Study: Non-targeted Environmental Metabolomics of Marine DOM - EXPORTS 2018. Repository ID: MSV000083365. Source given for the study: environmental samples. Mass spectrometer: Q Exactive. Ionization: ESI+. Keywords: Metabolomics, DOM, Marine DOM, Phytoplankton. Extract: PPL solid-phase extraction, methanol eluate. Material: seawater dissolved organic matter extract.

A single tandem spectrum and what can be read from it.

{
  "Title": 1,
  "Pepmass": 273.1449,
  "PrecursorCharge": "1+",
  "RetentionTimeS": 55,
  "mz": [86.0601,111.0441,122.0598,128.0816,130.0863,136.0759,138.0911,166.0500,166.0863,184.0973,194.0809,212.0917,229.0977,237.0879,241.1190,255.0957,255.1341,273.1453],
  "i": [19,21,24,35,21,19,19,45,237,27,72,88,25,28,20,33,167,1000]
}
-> Ion formula C12H21N2O5+; adduct and structure open. Confidence 0.98.
Peak formulas, by exact mass: 86.0601 C4H8NO+; 111.0441 C6H7O2+; 122.0598 C7H8NO+; 130.0863 C6H12NO2+; 136.0759 C8H10NO+; 138.0911 C8H12NO+; 166.0863 C9H12NO2+; 184.0973 C9H14NO3+; 194.0809 C10H12NO3+; 212.0917 C10H14NO4+; 241.1190 C11H17N2O4+; 255.1341 C12H19N2O4+; 273.1453 C12H21N2O5+ precursor
